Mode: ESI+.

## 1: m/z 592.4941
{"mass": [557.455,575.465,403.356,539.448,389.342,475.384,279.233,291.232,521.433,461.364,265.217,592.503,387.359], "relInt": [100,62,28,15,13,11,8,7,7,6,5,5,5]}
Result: C36H66NO5+; most likely C36H62O5 as [M+NH4]+. No structure assigned. RT = 160 s

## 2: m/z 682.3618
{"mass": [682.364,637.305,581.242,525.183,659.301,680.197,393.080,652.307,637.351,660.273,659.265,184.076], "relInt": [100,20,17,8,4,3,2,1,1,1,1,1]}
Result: No confident match or formula. RT = 161 s

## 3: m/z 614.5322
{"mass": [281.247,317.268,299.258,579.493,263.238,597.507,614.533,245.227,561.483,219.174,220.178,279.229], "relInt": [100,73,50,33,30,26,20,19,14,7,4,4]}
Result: The ion is C36H72NO6+. RT = 171 s

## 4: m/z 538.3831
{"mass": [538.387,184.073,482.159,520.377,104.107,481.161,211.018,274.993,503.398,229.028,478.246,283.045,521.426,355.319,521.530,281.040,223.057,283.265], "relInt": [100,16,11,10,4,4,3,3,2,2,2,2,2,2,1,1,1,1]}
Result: Fragment formulas: 520.377 C27H55NO6P+, 283.265 C18H35O2+, 184.073 C5H15NO4P+, 104.107 C5H14NO+. Level 3: LPC 19:0 | C27H56NO7P | [M+H]+. RT = 176 s

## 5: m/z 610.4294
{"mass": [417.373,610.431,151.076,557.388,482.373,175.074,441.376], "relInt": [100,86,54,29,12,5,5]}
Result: Assigned ions: 441.376 C30H49O2+, 417.373 C28H49O2+, 151.076 C9H11O2+. C34H60NO8+; most likely C34H56O8 as [M+NH4]+. No structure assigned. RT = 182 s.
Chance of each structure for C34H56O8 [M+NH4]+: 19% Cc1c(OC2OC(C(=O)O)C(O)C(O)C2O)cc2c(c1C)OC(C)(CCCC(C)CCCC(C)CCCC(C)C)CC2 (in silico) | 81% not listed

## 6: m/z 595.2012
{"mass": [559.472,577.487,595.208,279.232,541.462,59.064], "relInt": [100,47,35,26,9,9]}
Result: No annotation. RT = 184 s

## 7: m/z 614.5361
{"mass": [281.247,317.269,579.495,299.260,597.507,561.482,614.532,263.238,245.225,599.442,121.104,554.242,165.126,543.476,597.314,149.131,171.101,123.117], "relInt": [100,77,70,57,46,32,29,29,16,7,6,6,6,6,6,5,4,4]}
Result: Unknown. RT = 184 s

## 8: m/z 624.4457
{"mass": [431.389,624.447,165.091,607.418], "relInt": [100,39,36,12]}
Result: Peaks explained: 431.389 C29H51O2+, 165.091 C10H13O2+. C35H62NO8+; most likely C35H58O8 as [M+NH4]+. No structure assigned. RT = 192 s.
Chance of each structure for C35H58O8 [M+NH4]+: 23% Cc1c(C)c2c(c(C)c1OC1OC(C(=O)O)C(O)C(O)C1O)CCC(C)(CCCC(C)CCCC(C)CCCC(C)C)O2 (in silico) | 77% not listed

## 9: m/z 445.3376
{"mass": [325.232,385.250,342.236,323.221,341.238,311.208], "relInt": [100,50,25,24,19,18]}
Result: Unassigned. RT = 194 s

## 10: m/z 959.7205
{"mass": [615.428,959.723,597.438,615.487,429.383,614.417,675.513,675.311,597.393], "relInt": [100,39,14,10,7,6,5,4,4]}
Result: No annotation. RT = 198 s

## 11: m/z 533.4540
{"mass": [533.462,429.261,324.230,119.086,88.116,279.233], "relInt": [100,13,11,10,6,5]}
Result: No annotation. RT = 199 s

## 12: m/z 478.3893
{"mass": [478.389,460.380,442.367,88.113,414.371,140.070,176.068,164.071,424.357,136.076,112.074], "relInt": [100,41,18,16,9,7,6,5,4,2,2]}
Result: The ion is C29H52NO4+. Likely class: Steroids and steroid derivatives. RT = 204 s

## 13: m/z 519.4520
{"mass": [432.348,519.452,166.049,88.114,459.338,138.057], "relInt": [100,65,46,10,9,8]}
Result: Unknown. RT = 204 s

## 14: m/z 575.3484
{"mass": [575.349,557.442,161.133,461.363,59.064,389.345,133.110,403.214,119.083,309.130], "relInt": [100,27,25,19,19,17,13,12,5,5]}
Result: Unknown. RT = 205 s

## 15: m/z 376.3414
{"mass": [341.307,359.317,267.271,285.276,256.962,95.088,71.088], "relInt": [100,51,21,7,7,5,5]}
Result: The ion is C21H46NO4+. This ion alone may not settle the call. RT = 216 s

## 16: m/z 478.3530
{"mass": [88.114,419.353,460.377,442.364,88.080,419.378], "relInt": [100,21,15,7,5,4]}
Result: Unknown. RT = 224 s

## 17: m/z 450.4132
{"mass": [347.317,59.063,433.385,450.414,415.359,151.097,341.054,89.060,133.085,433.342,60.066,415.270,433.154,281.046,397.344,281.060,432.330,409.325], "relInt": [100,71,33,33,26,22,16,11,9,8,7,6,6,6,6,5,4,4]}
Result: Unassigned. RT = 229 s

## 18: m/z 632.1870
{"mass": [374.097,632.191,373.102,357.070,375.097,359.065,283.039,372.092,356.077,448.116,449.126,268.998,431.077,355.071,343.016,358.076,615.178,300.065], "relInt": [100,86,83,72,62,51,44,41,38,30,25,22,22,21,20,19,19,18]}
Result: No annotation. RT = 241 s

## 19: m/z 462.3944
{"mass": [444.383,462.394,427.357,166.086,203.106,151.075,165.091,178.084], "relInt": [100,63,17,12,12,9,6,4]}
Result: Fragments: 444.383 C29H50NO2+, 427.357 C29H47O2+, 166.086 C9H12NO2+, 151.075 C9H11O2+. Best ion formula, uncertain: C29H52NO3+. RT = 248 s

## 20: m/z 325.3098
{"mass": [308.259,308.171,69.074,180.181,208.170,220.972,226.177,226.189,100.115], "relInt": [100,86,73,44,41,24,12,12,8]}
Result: Unassigned. RT = 257 s

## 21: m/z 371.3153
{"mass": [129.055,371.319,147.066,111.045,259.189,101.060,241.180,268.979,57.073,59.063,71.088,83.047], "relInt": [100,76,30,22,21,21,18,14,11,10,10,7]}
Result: Assigned ions: 241.180 C14H25O3+, 147.066 C6H11O4+, 129.055 C6H9O3+, 111.045 C6H7O2+, 101.060 C5H9O2+. Putatively Di(2-ethylhexyl) adipate (C22H42O4, [M+H]+): CCCCC(CC)COC(=O)CCCCC(=O)OCC(CC)CCCC. RT = 257 s

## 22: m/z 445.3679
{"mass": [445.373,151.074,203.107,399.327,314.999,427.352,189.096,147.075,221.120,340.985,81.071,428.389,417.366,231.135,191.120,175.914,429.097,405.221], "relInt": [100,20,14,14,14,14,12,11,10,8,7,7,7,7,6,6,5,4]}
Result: No annotation. RT = 270 s

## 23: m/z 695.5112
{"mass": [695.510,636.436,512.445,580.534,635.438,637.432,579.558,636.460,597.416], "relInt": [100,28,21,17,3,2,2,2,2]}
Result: [M+Na]+ of SM 32:2;O2, C37H73N2O6P. RT = 274 s

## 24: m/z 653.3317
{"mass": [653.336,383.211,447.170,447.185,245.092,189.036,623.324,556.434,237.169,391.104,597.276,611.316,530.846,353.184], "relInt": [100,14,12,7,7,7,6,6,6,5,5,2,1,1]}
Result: C36H42FN8O3+ fits the precursor and fragments; [M+H]+ of C36H41FN8O3. Structure not assigned. RT = 279 s

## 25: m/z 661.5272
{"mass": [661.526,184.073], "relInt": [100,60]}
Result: C36H74N2O6P+; most likely C36H73N2O6P as [M+H]+. No structure assigned. Likely class: Sphingolipids. RT = 284 s

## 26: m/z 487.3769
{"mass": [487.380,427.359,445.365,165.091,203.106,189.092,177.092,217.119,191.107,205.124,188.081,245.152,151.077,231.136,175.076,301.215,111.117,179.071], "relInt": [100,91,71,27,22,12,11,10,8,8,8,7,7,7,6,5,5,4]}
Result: The ion is C31H51O4+. RT = 293 s

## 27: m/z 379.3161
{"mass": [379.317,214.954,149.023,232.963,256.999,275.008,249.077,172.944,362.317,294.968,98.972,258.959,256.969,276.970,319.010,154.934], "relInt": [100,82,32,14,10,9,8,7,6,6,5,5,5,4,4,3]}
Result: Unassigned. RT = 298 s

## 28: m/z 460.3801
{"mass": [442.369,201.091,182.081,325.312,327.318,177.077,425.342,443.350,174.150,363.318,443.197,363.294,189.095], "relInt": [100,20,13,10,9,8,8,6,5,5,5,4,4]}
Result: The ion is C29H50NO3+. RT = 299 s

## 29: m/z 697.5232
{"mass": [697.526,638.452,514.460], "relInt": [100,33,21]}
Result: [M+Na]+ of SM 32:1;O2, C37H75N2O6P. RT = 307 s

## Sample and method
Organism: Homo sapiens
Study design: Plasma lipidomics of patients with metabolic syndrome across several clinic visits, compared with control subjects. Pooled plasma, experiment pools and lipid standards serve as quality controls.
Material: plasma
Clinical group: control
Dataset: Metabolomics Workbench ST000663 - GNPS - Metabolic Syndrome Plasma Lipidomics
